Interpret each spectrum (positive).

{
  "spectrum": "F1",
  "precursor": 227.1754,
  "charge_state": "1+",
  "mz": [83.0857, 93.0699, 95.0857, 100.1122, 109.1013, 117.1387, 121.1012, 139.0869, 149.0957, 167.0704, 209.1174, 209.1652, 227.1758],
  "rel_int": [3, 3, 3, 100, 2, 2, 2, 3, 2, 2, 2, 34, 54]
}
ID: Composition C12H23N2O2+; not identified further. (p = 1.00). Elutes at 14 s.
Peak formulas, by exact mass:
- 100.1122: C6H14N+
- 209.1652: C12H21N2O+
- 227.1758: precursor

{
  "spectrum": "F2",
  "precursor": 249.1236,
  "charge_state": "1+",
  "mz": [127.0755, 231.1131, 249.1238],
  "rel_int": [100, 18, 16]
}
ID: Composition C13H17N2O3+; not identified further. (p = 0.99). Elutes at 43 s.
Peak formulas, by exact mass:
- 127.0755: C7H11O2+
- 231.1131: C13H15N2O2+
- 249.1238: precursor

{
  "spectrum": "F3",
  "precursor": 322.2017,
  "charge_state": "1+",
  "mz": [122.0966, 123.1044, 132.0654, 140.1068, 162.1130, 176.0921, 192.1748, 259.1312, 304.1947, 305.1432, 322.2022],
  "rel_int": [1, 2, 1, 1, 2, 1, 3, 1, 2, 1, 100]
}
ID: Ion formula probably C18H28NO4+. (p = 0.75). Elutes at 48 s.
Peak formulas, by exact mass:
- 122.0966: C8H12N+
- 132.0654: C5H10NO3+
- 140.1068: C8H14NO+
- 162.1130: C7H16NO3+
- 176.0921: C7H14NO4+
- 192.1748: C13H22N+
- 322.2022: precursor

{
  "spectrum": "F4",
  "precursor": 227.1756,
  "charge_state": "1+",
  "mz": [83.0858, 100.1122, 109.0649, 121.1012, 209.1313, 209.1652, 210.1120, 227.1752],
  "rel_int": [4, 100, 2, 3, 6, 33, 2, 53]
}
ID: Composition C12H23N2O2+; not identified further. (p = 1.00). Elutes at 68 s.
Peak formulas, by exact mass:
- 100.1122: C6H14N+
- 209.1652: C12H21N2O+
- 227.1752: precursor

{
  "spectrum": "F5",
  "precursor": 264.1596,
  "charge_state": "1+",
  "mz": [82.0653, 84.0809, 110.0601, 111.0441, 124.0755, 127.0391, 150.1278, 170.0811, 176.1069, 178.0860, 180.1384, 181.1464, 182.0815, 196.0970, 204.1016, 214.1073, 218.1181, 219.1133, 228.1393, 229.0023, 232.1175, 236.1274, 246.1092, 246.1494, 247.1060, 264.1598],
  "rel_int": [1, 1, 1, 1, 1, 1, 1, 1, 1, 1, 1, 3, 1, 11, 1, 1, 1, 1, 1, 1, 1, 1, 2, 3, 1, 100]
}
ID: Composition C15H22NO3+; not identified further. (p = 1.00). Elutes at 91 s.
Peak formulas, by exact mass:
- 82.0653: C5H8N+
- 84.0809: C5H10N+
- 110.0601: C6H8NO+
- 111.0441: C6H7O2+
- 124.0755: C7H10NO+
- 127.0391: C6H7O3+
- 150.1278: C10H16N+
- 170.0811: C8H12NO3+
- 176.1069: C11H14NO+
- 178.0860: C10H12NO2+
- 180.1384: C11H18NO+
- 182.0815: C9H12NO3+
- 196.0970: C10H14NO3+
- 204.1016: C12H14NO2+
- 218.1181: C13H16NO2+
- 228.1393: C15H18NO+
- 246.1494: C15H20NO2+
- 264.1598: precursor

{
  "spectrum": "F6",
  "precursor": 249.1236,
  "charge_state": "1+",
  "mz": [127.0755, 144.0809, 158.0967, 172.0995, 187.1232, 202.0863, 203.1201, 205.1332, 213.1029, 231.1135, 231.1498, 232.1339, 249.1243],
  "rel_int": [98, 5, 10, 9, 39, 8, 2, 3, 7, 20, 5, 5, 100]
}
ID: Ion C13H17N2O3+, likely [M+H]+ of C13H16N2O3; structure open. (p = 0.85). Elutes at 97 s.
Peak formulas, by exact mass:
- 127.0755: C7H11O2+
- 144.0809: C10H10N+
- 158.0967: C11H12N+
- 187.1232: C12H15N2+
- 202.0863: C12H12NO2+
- 213.1029: C13H13N2O+
- 231.1135: C13H15N2O2+
- 249.1243: precursor

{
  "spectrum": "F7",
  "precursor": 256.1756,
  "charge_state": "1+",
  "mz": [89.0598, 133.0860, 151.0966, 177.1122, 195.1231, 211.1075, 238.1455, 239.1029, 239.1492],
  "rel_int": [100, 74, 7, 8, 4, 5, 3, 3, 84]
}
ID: Best structure, with high confidence: pentaethylene glycol, OCCOCCOCCOCCOCCO (C10H22O6, [M+NH4]+). Class: Organooxygen compounds. (p = 0.91). Elutes at 111 s.
Peak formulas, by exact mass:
- 89.0598: C4H9O2+
- 151.0966: C6H15O4+
- 177.1122: C8H17O4+
- 195.1231: C8H19O5+
- 239.1492: C10H23O6+
Ranked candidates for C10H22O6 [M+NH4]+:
- 0.91 pentaethylene glycol, OCCOCCOCCOCCOCCO
- 0.09 not listed

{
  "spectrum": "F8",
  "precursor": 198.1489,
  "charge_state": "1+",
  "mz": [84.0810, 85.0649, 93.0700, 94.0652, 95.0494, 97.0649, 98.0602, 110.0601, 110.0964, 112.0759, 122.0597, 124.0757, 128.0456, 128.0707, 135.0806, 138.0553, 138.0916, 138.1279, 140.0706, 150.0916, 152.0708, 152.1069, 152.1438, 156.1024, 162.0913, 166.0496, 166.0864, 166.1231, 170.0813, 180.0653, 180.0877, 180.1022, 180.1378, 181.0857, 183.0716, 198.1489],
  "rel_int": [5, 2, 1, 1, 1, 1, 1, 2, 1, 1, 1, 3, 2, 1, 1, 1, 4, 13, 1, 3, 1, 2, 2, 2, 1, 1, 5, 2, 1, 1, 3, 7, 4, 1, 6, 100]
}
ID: Composition C11H20NO2+; not identified further. (p = 0.97). Elutes at 128 s.
Peak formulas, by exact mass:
- 84.0810: C5H10N+
- 85.0649: C5H9O+
- 93.0700: C7H9+
- 94.0652: C6H8N+
- 95.0494: C6H7O+
- 97.0649: C6H9O+
- 98.0602: C5H8NO+
- 110.0601: C6H8NO+
- 110.0964: C7H12N+
- 112.0759: C6H10NO+
- 124.0757: C7H10NO+
- 128.0707: C6H10NO2+
- 135.0806: C9H11O+
- 138.0916: C8H12NO+
- 138.1279: C9H16N+
- 140.0706: C7H10NO2+
- 150.0916: C9H12NO+
- 152.1069: C9H14NO+
- 152.1438: C10H18N+
- 156.1024: C8H14NO2+
- 166.1231: C10H16NO+
- 180.1378: C11H18NO+
- 198.1489: precursor

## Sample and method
Source given for the study: Ocean Environmental Samples
Acquired on: Q Exactive
Study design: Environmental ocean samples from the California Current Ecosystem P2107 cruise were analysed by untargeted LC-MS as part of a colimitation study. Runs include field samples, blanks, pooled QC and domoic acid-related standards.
Method: Q Exactive
Study: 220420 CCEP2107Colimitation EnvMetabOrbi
Keywords: Ocean
